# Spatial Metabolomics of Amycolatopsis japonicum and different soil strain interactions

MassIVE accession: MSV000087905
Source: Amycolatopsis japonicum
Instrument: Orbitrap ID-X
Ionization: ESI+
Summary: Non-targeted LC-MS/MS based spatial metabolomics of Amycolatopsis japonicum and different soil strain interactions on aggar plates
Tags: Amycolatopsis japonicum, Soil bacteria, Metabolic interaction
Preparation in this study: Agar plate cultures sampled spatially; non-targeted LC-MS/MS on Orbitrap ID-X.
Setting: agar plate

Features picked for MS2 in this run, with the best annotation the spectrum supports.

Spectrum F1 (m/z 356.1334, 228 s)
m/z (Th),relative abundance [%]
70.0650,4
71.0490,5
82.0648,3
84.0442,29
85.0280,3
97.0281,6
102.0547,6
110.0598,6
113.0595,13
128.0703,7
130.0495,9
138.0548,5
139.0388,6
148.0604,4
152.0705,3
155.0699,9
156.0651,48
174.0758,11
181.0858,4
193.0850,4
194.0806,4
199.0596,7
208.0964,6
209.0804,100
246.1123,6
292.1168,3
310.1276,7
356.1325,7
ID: Ion C16H22NO8+, likely [M+H]+ of C16H21NO8; structure open.
Assigned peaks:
  71.0490 C4H7O+
  84.0442 C4H6NO+
  97.0281 C5H5O2+
  102.0547 C4H8NO2+
  110.0598 C6H8NO+
  113.0595 C6H9O2+
  128.0703 C6H10NO2+
  130.0495 C5H8NO3+
  138.0548 C7H8NO2+
  139.0388 C7H7O3+
  155.0699 C8H11O3+
  156.0651 C7H10NO3+
  174.0758 C7H12NO4+
  181.0858 C10H13O3+
  193.0850 C11H13O3+
  194.0806 C10H12NO3+
  199.0596 C9H11O5+
  208.0964 C11H14NO3+
  209.0804 C11H13O4+
  246.1123 C14H16NO3+
  310.1276 C15H20NO6+
  356.1325 precursor

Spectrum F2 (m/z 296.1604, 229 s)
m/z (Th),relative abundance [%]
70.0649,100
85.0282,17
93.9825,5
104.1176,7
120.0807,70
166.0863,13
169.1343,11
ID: Tentative composition C14H22N3O4+.
Assigned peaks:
  70.0649 C4H8N+
  85.0282 C4H5O2+
  104.1176 C4H14N3+
  120.0807 C8H10N+
  166.0863 C9H12NO2+
  169.1343 C9H17N2O+

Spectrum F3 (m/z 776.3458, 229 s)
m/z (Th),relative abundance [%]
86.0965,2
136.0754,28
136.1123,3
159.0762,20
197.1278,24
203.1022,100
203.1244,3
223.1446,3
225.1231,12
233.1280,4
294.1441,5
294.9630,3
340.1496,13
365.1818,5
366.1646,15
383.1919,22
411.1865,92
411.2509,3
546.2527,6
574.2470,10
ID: Ion C35H50N7O13+, likely [M+H]+ of C35H49N7O13; structure open. Class: Polypeptides.
Assigned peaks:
  136.0754 C8H10NO+
  159.0762 C6H11N2O3+
  197.1278 C10H17N2O2+
  203.1022 C8H15N2O4+
  225.1231 C11H17N2O3+
  294.1441 C14H20N3O4+
  340.1496 C15H22N3O6+
  365.1818 C17H25N4O5+
  366.1646 C17H24N3O6+

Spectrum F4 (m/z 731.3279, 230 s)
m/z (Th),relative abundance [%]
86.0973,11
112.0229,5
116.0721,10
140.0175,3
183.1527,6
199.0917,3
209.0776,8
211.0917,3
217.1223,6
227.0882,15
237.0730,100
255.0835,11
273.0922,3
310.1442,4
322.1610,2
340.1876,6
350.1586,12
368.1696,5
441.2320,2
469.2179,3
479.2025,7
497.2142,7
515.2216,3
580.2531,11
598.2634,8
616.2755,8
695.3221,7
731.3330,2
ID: Unknown.

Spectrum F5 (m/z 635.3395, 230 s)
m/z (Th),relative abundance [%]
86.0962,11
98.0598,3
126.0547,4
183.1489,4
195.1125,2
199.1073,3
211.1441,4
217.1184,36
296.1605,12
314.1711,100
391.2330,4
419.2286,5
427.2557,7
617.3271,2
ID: Ion C30H47N6O9+, likely [M+H]+ of C30H46N6O9; structure open.
Chance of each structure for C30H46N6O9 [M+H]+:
  CC(C)CC(NC(=O)C1CCCN1C(=O)C1CCC(=O)N1)C(=O)N1CCCC1C(=O)N1CCCC1C(=O)NC(C(=O)O)C(C)O (in silico) (0.13)
  CCC(C)C(NC(=O)C1CCCN1C(=O)C1CCC(=O)N1)C(=O)N1CCCC1C(=O)N1CCCC1C(=O)NC(C(=O)O)C(C)O (in silico) (0.03)
  not listed (0.84)
Assigned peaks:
  86.0962 C5H12N+
  296.1605 C14H22N3O4+
  314.1711 C14H24N3O5+
  419.2286 C21H31N4O5+
